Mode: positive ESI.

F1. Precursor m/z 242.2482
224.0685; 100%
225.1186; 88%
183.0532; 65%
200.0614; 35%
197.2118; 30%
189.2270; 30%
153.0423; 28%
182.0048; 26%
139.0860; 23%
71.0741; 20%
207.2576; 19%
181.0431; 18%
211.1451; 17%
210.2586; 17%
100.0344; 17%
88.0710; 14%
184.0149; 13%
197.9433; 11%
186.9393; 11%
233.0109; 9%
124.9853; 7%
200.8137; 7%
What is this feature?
No confident match or formula. It comes off at 21.8 min.

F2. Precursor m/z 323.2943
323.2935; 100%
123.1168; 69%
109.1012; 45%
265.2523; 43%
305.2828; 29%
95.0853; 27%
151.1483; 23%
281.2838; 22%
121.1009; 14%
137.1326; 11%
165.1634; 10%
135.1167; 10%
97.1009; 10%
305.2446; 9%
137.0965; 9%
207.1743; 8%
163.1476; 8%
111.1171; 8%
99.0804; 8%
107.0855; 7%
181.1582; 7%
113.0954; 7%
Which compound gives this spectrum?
Ion formula C21H39O2+; adduct and structure open. (p = 1.00). It comes off at 22.0 min.
Assigned peaks: m/z 95.0853 C7H11+; m/z 97.1009 C7H13+; m/z 99.0804 C6H11O+; m/z 107.0855 C8H11+; m/z 109.1012 C8H13+; m/z 111.1171 C8H15+; m/z 113.0954 C7H13O+; m/z 121.1009 C9H13+; m/z 123.1168 C9H15+; m/z 135.1167 C10H15+; m/z 137.0965 C9H13O+; m/z 137.1326 C10H17+; m/z 151.1483 C11H19+; m/z 163.1476 C12H19+; m/z 165.1634 C12H21+; m/z 181.1582 C12H21O+; m/z 207.1743 C14H23O+; m/z 265.2523 C18H33O+; m/z 281.2838 C19H37O+; m/z 305.2828 C21H37O+; m/z 323.2935 C21H39O2+ precursor

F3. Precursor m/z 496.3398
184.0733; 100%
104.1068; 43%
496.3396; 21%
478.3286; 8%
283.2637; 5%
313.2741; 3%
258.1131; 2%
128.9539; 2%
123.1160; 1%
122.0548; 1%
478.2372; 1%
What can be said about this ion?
Fragments are those of a lysophosphatidylcholine. Mass fits LPC 16:0, C24H50NO7P, as [M+H]+. It comes off at 22.1 min.
Assigned peaks: m/z 104.1068 C5H14NO+; m/z 184.0733 C5H15NO4P+; m/z 283.2637 C18H35O2+; m/z 478.3286 C24H49NO6P+; m/z 496.3396 C24H51NO7P+ precursor

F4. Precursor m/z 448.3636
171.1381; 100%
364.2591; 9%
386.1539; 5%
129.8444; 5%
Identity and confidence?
Ion formula C24H50NO6+; adduct and structure open. (p = 0.92). It comes off at 22.3 min.
Assigned peaks: m/z 171.1381 C10H19O2+

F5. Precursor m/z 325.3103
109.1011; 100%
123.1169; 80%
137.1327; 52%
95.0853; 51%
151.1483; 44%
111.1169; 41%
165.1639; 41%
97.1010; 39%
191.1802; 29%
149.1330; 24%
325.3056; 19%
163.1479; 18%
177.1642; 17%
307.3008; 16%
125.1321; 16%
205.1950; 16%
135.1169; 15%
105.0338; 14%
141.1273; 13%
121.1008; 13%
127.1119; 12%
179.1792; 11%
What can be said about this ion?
Likely formula C21H40O2 ([M+H]+, ion C21H41O2+). (p = 0.88). It comes off at 22.5 min.
Assigned peaks: m/z 95.0853 C7H11+; m/z 97.1010 C7H13+; m/z 109.1011 C8H13+; m/z 111.1169 C8H15+; m/z 121.1008 C9H13+; m/z 123.1169 C9H15+; m/z 125.1321 C9H17+; m/z 127.1119 C8H15O+; m/z 135.1169 C10H15+; m/z 137.1327 C10H17+; m/z 141.1273 C9H17O+; m/z 149.1330 C11H17+; m/z 151.1483 C11H19+; m/z 163.1479 C12H19+; m/z 165.1639 C12H21+; m/z 177.1642 C13H21+; m/z 179.1792 C13H23+; m/z 307.3008 C21H39O+

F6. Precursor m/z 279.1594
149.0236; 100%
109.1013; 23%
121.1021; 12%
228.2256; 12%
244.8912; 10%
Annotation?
Likely formula C16H22O4 ([M+H]+, ion C16H23O4+). Class: Benzene and substituted derivatives. (p = 0.92). It comes off at 22.5 min.
Assigned peaks: m/z 109.1013 C8H13+; m/z 121.1021 C9H13+; m/z 149.0236 C8H5O3+
Ranked candidates for C16H22O4 [M+H]+: Dibutyl phthalate, CCCCOC(=O)c1ccccc1C(=O)OCCCC 30%; Diisobutyl phthalate, CC(C)COC(=O)c1ccccc1C(=O)OCC(C)C 4%; Octyl hydrogen phthalate, CCCCCCCCOC(=O)c1ccccc1C(=O)O 4%; something else 62%

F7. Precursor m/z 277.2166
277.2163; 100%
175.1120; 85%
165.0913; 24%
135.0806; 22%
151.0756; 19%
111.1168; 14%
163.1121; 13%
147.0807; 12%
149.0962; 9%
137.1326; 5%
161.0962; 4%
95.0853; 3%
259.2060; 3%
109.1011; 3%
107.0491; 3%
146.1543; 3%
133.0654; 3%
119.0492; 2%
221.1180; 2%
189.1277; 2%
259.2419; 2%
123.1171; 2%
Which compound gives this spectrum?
Ion formula C18H29O2+; adduct and structure open. (p = 1.00). It comes off at 22.8 min.
Assigned peaks: m/z 111.1168 C8H15+; m/z 135.0806 C9H11O+; m/z 137.1326 C10H17+; m/z 147.0807 C10H11O+; m/z 149.0962 C10H13O+; m/z 151.0756 C9H11O2+; m/z 161.0962 C11H13O+; m/z 163.1121 C11H15O+; m/z 165.0913 C10H13O2+; m/z 175.1120 C12H15O+; m/z 277.2163 C18H29O2+ precursor

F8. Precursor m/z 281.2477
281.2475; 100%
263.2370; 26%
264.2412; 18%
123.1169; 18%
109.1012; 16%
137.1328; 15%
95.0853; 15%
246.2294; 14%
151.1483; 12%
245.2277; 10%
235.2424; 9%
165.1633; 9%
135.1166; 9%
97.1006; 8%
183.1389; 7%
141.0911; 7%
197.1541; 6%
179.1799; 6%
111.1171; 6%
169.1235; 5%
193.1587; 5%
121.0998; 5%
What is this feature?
Ion formula C18H33O2+; adduct and structure open. (p = 1.00). It comes off at 23.0 min.
Assigned peaks: m/z 95.0853 C7H11+; m/z 97.1006 C7H13+; m/z 109.1012 C8H13+; m/z 111.1171 C8H15+; m/z 123.1169 C9H15+; m/z 135.1166 C10H15+; m/z 137.1328 C10H17+; m/z 141.0911 C8H13O2+; m/z 151.1483 C11H19+; m/z 165.1633 C12H21+; m/z 179.1799 C13H23+; m/z 183.1389 C11H19O2+; m/z 193.1587 C13H21O+; m/z 197.1541 C12H21O2+; m/z 235.2424 C17H31+; m/z 245.2277 C18H29+; m/z 263.2370 C18H31O+; m/z 281.2475 C18H33O2+ precursor

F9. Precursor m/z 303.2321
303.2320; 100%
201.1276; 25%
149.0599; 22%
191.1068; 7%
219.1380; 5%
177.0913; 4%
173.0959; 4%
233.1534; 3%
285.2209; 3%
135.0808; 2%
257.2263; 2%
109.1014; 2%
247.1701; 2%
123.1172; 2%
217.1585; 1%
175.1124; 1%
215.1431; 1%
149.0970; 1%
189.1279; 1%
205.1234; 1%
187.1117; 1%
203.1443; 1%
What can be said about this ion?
Ion formula C20H31O2+; adduct and structure open. (p = 0.99). It comes off at 23.8 min.
Assigned peaks: m/z 109.1014 C8H13+; m/z 123.1172 C9H15+; m/z 135.0808 C9H11O+; m/z 149.0599 C9H9O2+; m/z 149.0970 C10H13O+; m/z 173.0959 C12H13O+; m/z 175.1124 C12H15O+; m/z 177.0913 C11H13O2+; m/z 187.1117 C13H15O+; m/z 189.1279 C13H17O+; m/z 191.1068 C12H15O2+; m/z 201.1276 C14H17O+; m/z 205.1234 C13H17O2+; m/z 215.1431 C15H19O+; m/z 217.1585 C15H21O+; m/z 219.1380 C14H19O2+; m/z 233.1534 C15H21O2+; m/z 247.1701 C16H23O2+; m/z 257.2263 C19H29+; m/z 285.2209 C20H29O+; m/z 303.2320 C20H31O2+ precursor

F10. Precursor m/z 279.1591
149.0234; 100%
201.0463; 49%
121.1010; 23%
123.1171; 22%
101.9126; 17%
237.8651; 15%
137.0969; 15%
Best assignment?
Likely formula C16H22O4 ([M+H]+, ion C16H23O4+). Class: Benzene and substituted derivatives. (p = 0.96). It comes off at 24.2 min.
Assigned peaks: m/z 121.1010 C9H13+; m/z 123.1171 C9H15+; m/z 137.0969 C9H13O+; m/z 149.0234 C8H5O3+
Ranked candidates for C16H22O4 [M+H]+: Dibutyl phthalate, CCCCOC(=O)c1ccccc1C(=O)OCCCC 35%; something else 65%

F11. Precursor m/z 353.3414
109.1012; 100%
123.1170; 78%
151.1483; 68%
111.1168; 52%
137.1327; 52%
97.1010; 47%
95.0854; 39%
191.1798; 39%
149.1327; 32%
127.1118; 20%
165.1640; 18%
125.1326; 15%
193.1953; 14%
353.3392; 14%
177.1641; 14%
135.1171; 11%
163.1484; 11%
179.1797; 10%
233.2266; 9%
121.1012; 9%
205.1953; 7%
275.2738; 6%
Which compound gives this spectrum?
Likely formula C23H44O2 ([M+H]+, ion C23H45O2+). (p = 0.93). It comes off at 24.2 min.
Assigned peaks: m/z 95.0854 C7H11+; m/z 97.1010 C7H13+; m/z 109.1012 C8H13+; m/z 111.1168 C8H15+; m/z 121.1012 C9H13+; m/z 123.1170 C9H15+; m/z 125.1326 C9H17+; m/z 127.1118 C8H15O+; m/z 135.1171 C10H15+; m/z 137.1327 C10H17+; m/z 149.1327 C11H17+; m/z 151.1483 C11H19+; m/z 163.1484 C12H19+; m/z 165.1640 C12H21+; m/z 177.1641 C13H21+; m/z 179.1797 C13H23+; m/z 191.1798 C14H23+; m/z 193.1953 C14H25+; m/z 275.2738 C20H35+; m/z 353.3392 C23H45O2+ precursor

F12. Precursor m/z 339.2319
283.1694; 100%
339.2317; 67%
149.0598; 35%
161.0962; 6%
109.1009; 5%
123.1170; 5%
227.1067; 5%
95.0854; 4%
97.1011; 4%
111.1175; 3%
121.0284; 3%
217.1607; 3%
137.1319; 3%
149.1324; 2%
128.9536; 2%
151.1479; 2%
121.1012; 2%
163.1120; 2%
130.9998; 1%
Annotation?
Ion formula C23H31O2+; adduct and structure open. Class: Benzene and substituted derivatives. (p = 0.96). It comes off at 24.4 min.
Assigned peaks: m/z 95.0854 C7H11+; m/z 109.1009 C8H13+; m/z 123.1170 C9H15+; m/z 149.0598 C9H9O2+; m/z 161.0962 C11H13O+; m/z 227.1067 C15H15O2+; m/z 283.1694 C19H23O2+; m/z 339.2317 C23H31O2+ precursor

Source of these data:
Source: Homo sapiens
MS platform: LTQ Orbitrap Velos
Study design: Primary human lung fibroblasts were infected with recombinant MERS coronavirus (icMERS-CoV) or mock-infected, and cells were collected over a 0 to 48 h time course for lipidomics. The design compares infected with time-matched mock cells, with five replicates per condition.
This injection: treatment: mock infection (no virus); method: lipidomics LC-MS/MS, positive mode, HSS T3, LTQ Orbitrap Velos; material: primary lung fibroblasts; time: 24 h
Data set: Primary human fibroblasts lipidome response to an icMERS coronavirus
